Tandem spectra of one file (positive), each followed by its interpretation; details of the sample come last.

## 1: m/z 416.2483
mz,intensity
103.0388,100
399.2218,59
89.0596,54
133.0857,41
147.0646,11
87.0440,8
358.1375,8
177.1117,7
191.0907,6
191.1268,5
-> Assigned ions: 399.2218 C17H35O10+, 147.0646 C6H11O4+, 133.0857 C6H13O3+, 103.0388 C4H7O3+, 89.0596 C4H9O2+, 87.0440 C4H7O2+. Likely formula C17H34O10 ([M+NH4]+, ion C17H38NO10+). Confidence 0.92. RT 2.9 min.
Structure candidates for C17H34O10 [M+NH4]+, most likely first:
COC(=O)COCCOCCOCCOCCOCCOCCOCCO: 0.37
O=C(O)CCOCCOCCOCCOCCOCCOCCOCCO: 0.07
something else: 0.56

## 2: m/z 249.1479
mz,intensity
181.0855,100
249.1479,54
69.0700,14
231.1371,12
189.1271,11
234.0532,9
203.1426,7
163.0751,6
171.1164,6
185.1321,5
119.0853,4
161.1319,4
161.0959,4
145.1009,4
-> Fragments: 231.1371 C15H19O2+, 203.1426 C14H19O+, 189.1271 C13H17O+, 181.0855 C10H13O3+, 163.0751 C10H11O2+, 69.0700 C5H9+. Composition C15H21O3+; not identified further. Confidence 1.00. RT 3.0 min.

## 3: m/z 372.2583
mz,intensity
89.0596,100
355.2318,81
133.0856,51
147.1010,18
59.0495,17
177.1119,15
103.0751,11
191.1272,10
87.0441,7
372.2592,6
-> Likely formula C16H34O8 ([M+NH4]+, ion C16H38NO8+). Class: Organooxygen compounds. Confidence 0.99. RT 3.0 min.
Structure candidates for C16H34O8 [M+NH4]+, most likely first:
COCCOCCOCCOCCOCCOCCOCCOC: 0.08
CC(O)COC(C)COCCOCCOCCOCCOCCO (in silico): 0.06
OCCCOCCOCCOCCOCCOCCOCCCO: 0.04
something else: 0.82

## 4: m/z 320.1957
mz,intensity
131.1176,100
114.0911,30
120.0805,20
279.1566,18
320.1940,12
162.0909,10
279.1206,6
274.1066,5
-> Fragments: 162.0909 C10H12NO+, 131.1176 C6H15N2O+, 120.0805 C8H10N+, 114.0911 C6H12NO+. C17H26N3O3+ fits the precursor and fragments; [M+H]+ of C17H25N3O3. Structure not assigned. RT 3.0 min.

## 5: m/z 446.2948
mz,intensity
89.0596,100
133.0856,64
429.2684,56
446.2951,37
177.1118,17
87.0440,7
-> Fragments: 429.2684 C19H41O10+, 133.0856 C6H13O3+, 89.0596 C4H9O2+. Likely formula C19H40O10 ([M+NH4]+, ion C19H44NO10+). Confidence 0.99. RT 3.1 min.
Structure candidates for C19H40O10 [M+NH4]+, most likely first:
CC(O)COCCOCCOCCOCCOCCOCCOCCOCCO: 0.27
CC(CO)OCCOCCOCCOCCOCCOCCOCCOCCO (in silico): 0.09
nonaethylene glycol monomethyl ether, COCCOCCOCCOCCOCCOCCOCCOCCOCCO: 0.07
OCCCOCCOCCOCCOCCOCCOCCOCCOCCO (in silico): 0.04
something else: 0.53

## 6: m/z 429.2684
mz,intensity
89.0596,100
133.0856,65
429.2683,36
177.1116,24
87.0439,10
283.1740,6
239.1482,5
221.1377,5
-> Composition C19H41O10+; not identified further. Class: Organooxygen compounds. Confidence 0.99. May be an in-source fragment of scan 5. RT 3.1 min.

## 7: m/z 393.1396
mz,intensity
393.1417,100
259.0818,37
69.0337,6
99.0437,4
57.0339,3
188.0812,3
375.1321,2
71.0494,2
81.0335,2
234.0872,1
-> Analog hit: Riboflavin | Cc1cc2nc3c(=O)[nH]c(=O)nc-3n(CC(O)C(O)C(O)CO)c2cc1C | [M+H]+ | delta +15.9949 | +O. Likely C17H20N4O7, observed as [M+H]+. The scaffold is a hypothesis. RT 3.1 min.

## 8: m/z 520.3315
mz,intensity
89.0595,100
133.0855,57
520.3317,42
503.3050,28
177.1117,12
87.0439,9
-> Main product ions: 133.0855 C6H13O3+, 89.0595 C4H9O2+. [M+NH4]+, C22H46O12, OCCOCCOCCOCCOCCOCCOCCOCCOCCOCCOCCO, undecaethylene glycol [level 2]. RT 3.1 min.

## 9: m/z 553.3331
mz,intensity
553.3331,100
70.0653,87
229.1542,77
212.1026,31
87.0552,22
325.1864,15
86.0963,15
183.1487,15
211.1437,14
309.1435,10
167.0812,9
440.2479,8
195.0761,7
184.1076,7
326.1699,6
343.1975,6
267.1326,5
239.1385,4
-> Peaks explained: 229.1542 C11H21N2O3+, 212.1026 C9H14N3O3+, 70.0653 C4H8N+. Likely formula C26H44N6O7 ([M+H]+, ion C26H45N6O7+). Confidence 1.00. RT 3.2 min.

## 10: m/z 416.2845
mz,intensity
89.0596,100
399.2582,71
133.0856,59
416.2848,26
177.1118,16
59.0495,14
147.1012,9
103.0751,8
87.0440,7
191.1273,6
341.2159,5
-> Peaks explained: 399.2582 C18H39O9+, 177.1118 C8H17O4+, 133.0856 C6H13O3+, 89.0596 C4H9O2+. Likely formula C18H38O9 ([M+NH4]+, ion C18H42NO9+). Confidence 0.98. RT 3.2 min.
Structure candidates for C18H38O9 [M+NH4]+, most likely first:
CC(O)COC(C)COCCOCCOCCOCCOCCOCCO (in silico): 0.13
COCCOCCOCCOCCOCCOCCOCCOCCCO: 0.05
COCCOCCOCCOCCOCCOCCOCCOCCOC: 0.05
CC(CO)OCC(C)OCCOCCOCCOCCOCCOCCO (in silico): 0.03
something else: 0.74

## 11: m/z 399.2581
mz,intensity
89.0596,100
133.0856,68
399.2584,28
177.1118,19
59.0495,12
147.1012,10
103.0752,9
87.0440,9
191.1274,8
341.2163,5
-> Peaks explained: 177.1118 C8H17O4+, 133.0856 C6H13O3+, 89.0596 C4H9O2+. Composition C18H39O9+; not identified further. Class: Organooxygen compounds. Confidence 0.99. RT 3.2 min.

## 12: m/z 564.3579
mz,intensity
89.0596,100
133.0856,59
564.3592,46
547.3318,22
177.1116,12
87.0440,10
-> Losses: H3N (ammonia) to 547.3318. C24H50O13, seen as [M+NH4]+. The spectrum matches dodecaethylene glycol, C(COCCOCCOCCO)OCCOCCOCCOCCOCCOCCOCCOCCO (MSI level 2). RT 3.3 min.

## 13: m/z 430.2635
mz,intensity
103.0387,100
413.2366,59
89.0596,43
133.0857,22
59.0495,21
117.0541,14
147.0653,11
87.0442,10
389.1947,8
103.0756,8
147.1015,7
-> Fragment formulas: 413.2366 C18H37O10+, 103.0387 C4H7O3+. Likely formula C18H36O10 ([M+NH4]+, ion C18H40NO10+). Class: Carboxylic acids and derivatives. Confidence 0.99. RT 3.3 min.
Structure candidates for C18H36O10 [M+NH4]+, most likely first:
COCCOCCOCCOCCOCCOCCOCCOCC(=O)OC: 0.34
CCOC(=O)COCCOCCOCCOCCOCCOCCOCCO: 0.11
COCCOCCOCCOCCOCCOCCOCCOCCC(=O)O: 0.10
something else: 0.45

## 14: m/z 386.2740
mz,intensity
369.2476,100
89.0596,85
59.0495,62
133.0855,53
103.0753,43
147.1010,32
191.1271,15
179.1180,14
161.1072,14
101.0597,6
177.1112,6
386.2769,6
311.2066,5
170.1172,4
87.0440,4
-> Fragments: 369.2476 C17H37O8+, 133.0855 C6H13O3+, 89.0596 C4H9O2+, 59.0495 C3H7O+. Likely formula C17H36O8 ([M+NH4]+, ion C17H40NO8+). Class: Organooxygen compounds. Confidence 0.97. RT 3.4 min.

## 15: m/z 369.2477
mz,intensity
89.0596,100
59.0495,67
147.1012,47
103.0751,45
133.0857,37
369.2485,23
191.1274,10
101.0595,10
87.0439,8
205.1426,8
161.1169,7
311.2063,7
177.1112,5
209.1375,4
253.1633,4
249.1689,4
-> Likely formula C17H36O8 ([M+H]+, ion C17H37O8+). Class: Organooxygen compounds. Confidence 0.97. RT 3.4 min.

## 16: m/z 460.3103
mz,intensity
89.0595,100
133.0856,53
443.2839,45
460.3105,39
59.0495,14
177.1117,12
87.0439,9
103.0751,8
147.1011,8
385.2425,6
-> Peaks explained: 443.2839 C20H43O10+, 133.0856 C6H13O3+, 89.0595 C4H9O2+. Likely formula C20H42O10 ([M+NH4]+, ion C20H46NO10+). Class: Organooxygen compounds. Confidence 0.99. RT 3.4 min.
Structure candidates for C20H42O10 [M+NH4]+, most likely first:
CC(O)COC(C)COCCOCCOCCOCCOCCOCCOCCO (in silico): 0.09
CC(CO)OCC(C)OCCOCCOCCOCCOCCOCCOCCO (in silico): 0.06
something else: 0.85

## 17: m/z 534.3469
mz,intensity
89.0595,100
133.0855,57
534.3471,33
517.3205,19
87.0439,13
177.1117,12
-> Assigned ions: 517.3205 C23H49O12+, 133.0855 C6H13O3+, 89.0595 C4H9O2+, 87.0439 C4H7O2+. Likely formula C23H48O12 ([M+NH4]+, ion C23H52NO12+). Class: Organooxygen compounds. Confidence 0.99. RT 3.4 min.
Structure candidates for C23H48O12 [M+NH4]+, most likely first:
CC(O)COCCOCCOCCOCCOCCOCCOCCOCCOCCOCCO: 0.30
COCCOCCOCCOCCOCCOCCOCCOCCOCCOCCOCCO: 0.28
OCCCOCCOCCOCCOCCOCCOCCOCCOCCOCCOCCO: 0.12
CC(CO)OCCOCCOCCOCCOCCOCCOCCOCCOCCOCCO (in silico): 0.03
something else: 0.27

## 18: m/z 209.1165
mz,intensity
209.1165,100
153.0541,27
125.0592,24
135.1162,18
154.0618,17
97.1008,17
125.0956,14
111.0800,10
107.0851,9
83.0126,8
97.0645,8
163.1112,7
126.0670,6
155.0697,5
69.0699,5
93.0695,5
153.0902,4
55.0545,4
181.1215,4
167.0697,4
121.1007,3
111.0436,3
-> Peaks explained: 153.0541 C8H9O3+, 135.1162 C10H15+, 125.0592 C7H9O2+. Composition C12H17O3+; not identified further. Confidence 1.00. RT 3.5 min.

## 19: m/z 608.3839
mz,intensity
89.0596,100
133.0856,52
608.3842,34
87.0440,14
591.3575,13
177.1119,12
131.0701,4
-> [M+NH4]+ of C26H54O14. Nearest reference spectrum HO-PEG13-OH, OCCOCCOCCOCCOCCOCCOCCOCCOCCOCCOCCOCCOCCO; the fit is partial, so an isomer is as likely. RT 3.5 min.

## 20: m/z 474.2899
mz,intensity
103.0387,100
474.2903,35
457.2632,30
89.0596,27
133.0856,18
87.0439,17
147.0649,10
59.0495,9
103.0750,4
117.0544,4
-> Likely formula C20H40O11 ([M+NH4]+, ion C20H44NO11+). Class: Carboxylic acids and derivatives. Confidence 0.99. RT 3.5 min.
Structure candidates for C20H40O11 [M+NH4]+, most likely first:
COCCOCCOCCOCCOCCOCCOCCOCCOCC(=O)OC: 0.16
CCOC(=O)COCCOCCOCCOCCOCCOCCOCCOCCO (in silico): 0.06
COC(=O)CCOCCOCCOCCOCCOCCOCCOCCOCCO: 0.03
something else: 0.75

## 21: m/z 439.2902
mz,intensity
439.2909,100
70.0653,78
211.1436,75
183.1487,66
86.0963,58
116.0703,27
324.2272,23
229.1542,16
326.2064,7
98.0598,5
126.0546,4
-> Fragments: 211.1436 C11H19N2O2+, 183.1487 C10H19N2O+, 86.0963 C5H12N+, 70.0653 C4H8N+. Likely formula C22H38N4O5 ([M+H]+, ion C22H39N4O5+). Class: Polypeptides. Confidence 0.97. RT 3.6 min.
Structure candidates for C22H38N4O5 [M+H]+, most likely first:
CC(C)CC(N)C(=O)N1CCCC1C(=O)NC(CC(C)C)C(=O)N1CCCC1C(=O)O (in silico): 0.07
CCC(C)C(N)C(=O)N1CCCC1C(=O)NC(CC(C)C)C(=O)N1CCCC1C(=O)O (in silico): 0.04
CCC(C)C(NC(=O)C1CCCN1C(=O)C(N)CC(C)C)C(=O)N1CCCC1C(=O)O (in silico): 0.03
something else: 0.86

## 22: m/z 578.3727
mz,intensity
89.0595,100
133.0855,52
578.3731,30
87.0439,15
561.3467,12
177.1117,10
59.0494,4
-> Likely formula C25H52O13 ([M+NH4]+, ion C25H56NO13+). Class: Organooxygen compounds. Confidence 0.99. RT 3.6 min.
Structure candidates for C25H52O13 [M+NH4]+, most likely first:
COCCOCCOCCOCCOCCOCCOCCOCCOCCOCCOCCOCCO: 0.30
CC(O)COCCOCCOCCOCCOCCOCCOCCOCCOCCOCCOCCO: 0.13
OCCCOCCOCCOCCOCCOCCOCCOCCOCCOCCOCCOCCO (in silico): 0.04
something else: 0.53

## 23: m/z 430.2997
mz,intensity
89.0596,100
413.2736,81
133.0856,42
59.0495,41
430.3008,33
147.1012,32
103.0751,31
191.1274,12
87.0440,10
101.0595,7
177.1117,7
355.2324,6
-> Assigned ions: 413.2736 C19H41O9+, 133.0856 C6H13O3+, 89.0596 C4H9O2+. Likely formula C19H40O9 ([M+NH4]+, ion C19H44NO9+). Class: Organooxygen compounds. Confidence 0.98. RT 3.6 min.

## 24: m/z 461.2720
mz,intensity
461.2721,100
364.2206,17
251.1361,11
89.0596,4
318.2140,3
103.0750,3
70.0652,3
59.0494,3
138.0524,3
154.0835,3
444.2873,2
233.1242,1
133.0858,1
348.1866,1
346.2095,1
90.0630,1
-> Likely formula C22H38N4O5 ([M+Na]+, ion C22H38N4NaO5+). Class: Polypeptides. Confidence 0.95. RT 3.6 min.
Structure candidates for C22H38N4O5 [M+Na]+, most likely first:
CC(C)CC(N)C(=O)N1CCCC1C(=O)NC(CC(C)C)C(=O)N1CCCC1C(=O)O (in silico): 0.07
CCC(C)C(NC(=O)C1CCCN1C(=O)C(N)CC(C)C)C(=O)N1CCCC1C(=O)O (in silico): 0.05
CCC(C)C(N)C(=O)N1CCCC1C(=O)NC(CC(C)C)C(=O)N1CCCC1C(=O)O (in silico): 0.03
something else: 0.85

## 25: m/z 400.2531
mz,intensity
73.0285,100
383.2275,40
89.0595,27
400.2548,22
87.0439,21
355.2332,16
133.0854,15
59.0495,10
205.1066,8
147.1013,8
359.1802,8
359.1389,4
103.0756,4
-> Likely formula C17H34O9 ([M+NH4]+, ion C17H38NO9+). Confidence 0.97. RT 3.7 min.

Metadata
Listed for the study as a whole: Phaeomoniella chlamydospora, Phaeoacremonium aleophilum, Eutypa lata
Instrument: Q Exactive
Study design: Non-targeted metabolomics of extracts from cultures of grapevine trunk disease fungi, aimed at detecting siderophores. Runs include culture extracts, blanks and pooled QC samples.
Material: fungal culture extract
Study: Fungal Siderophores
Repository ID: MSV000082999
